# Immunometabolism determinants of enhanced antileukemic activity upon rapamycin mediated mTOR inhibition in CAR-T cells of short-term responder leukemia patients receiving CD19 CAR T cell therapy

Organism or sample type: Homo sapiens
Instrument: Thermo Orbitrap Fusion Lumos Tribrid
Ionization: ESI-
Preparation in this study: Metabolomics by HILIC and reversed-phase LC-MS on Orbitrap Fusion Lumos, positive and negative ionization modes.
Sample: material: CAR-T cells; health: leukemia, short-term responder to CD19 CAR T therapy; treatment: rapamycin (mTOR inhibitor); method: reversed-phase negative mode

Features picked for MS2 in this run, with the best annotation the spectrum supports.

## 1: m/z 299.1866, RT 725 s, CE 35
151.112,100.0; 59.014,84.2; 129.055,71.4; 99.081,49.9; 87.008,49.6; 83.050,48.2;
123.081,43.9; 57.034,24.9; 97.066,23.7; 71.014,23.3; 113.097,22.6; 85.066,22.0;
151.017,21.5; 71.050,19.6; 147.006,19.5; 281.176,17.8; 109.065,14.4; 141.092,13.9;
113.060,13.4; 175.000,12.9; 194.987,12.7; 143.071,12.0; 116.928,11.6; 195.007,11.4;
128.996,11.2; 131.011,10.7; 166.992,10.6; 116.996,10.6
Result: Likely formula C16H28O5 ([M-H]-, ion C16H27O5-).
Peak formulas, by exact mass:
281.176 = C16H25O4- (H2O lost)
151.112 = C10H15O-
143.071 = C7H11O3-
141.092 = C8H13O2-
129.055 = C6H9O3-
123.081 = C8H11O-
113.097 = C7H13O-
113.060 = C6H9O2-
109.065 = C7H9O-
99.081 = C6H11O-
97.066 = C6H9O-
87.008 = C3H3O3-
85.066 = C5H9O-
83.050 = C5H7O-
71.050 = C4H7O-
71.014 = C3H3O2-
59.014 = C2H3O2-
57.034 = C3H5O-

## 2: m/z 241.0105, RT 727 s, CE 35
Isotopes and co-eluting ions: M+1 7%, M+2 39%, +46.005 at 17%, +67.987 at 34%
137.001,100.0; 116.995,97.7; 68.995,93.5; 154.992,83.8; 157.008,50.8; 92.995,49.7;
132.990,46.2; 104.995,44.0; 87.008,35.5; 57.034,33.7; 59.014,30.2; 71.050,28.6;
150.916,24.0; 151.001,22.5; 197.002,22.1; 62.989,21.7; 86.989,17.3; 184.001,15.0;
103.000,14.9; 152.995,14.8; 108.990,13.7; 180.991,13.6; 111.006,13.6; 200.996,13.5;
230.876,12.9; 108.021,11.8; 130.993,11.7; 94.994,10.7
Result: Ion formula C6H4F7O2-; adduct and structure open.
Peak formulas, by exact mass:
157.008 = C5H2F5- (CH2F2O2 lost)
154.992 = C5F5- (CH4F2O2 lost)
152.995 = C5HF4O- (CH3F3O lost)
137.001 = C5HF4-
116.995 = C5F3-
108.990 = C3F3O-
104.995 = C4F3-
103.000 = C4HF2O-
92.995 = C3F3-
68.995 = CF3-
62.989 = CFO2-
59.014 = C2H3O2-

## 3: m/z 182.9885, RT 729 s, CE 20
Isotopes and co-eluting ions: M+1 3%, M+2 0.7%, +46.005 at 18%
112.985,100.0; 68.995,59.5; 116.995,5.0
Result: Ion formula C3HF6O2-; adduct and structure open. Likely class: Organooxygen compounds.
Peak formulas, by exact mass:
112.985 = C2F3O2- (CHF3 lost)
68.995 = CF3-

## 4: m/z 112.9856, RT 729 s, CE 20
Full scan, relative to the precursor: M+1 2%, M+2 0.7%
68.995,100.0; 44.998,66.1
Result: Ion formula C2F3O2-; adduct and structure open. Likely class: Carboxylic acids and derivatives. May be an in-source fragment.
Peak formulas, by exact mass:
68.995 = CF3- (CO2 lost)

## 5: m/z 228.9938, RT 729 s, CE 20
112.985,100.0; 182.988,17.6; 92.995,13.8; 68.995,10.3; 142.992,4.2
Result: Ion formula C4H3F6O4-; adduct and structure open. Likely class: Organooxygen compounds.
Peak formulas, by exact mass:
182.988 = C3HF6O2- (CH2O2 lost)
142.992 = C4F5- (H3FO4 lost)
112.985 = C2F3O2-
92.995 = C3F3-
68.995 = CF3-

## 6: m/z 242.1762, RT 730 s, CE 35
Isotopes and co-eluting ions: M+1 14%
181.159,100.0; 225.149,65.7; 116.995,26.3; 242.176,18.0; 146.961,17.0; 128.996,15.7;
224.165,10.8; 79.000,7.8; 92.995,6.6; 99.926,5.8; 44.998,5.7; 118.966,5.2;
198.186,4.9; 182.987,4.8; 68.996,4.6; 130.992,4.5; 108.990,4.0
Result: Likely formula C13H25NO3 ([M-H]-, ion C13H24NO3-). Likely class: Fatty Acyls.
Structure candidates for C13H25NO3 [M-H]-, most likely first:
16% 13-amino-13-oxotridecanoic acid, NC(=O)CCCCCCCCCCCC(=O)O (in silico)
84% other
Peak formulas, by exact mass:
242.176 = C13H24NO3- (precursor)
225.149 = C13H21O3- (NH3 lost)
224.165 = C13H22NO2- (H2O lost)
198.186 = C12H24NO- (CO2 lost)
181.159 = C12H21O- (CH3NO2 lost)
44.998 = CHO2-

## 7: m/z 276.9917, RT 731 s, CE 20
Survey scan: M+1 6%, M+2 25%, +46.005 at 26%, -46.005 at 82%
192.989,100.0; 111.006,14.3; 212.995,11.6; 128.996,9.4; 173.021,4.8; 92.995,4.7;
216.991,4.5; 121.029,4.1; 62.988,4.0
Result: No annotation.

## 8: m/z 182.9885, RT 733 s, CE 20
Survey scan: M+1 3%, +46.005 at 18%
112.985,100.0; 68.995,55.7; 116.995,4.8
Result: Ion formula C3HF6O2-; adduct and structure open.
Peak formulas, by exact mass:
112.985 = C2F3O2- (CHF3 lost)
68.995 = CF3-
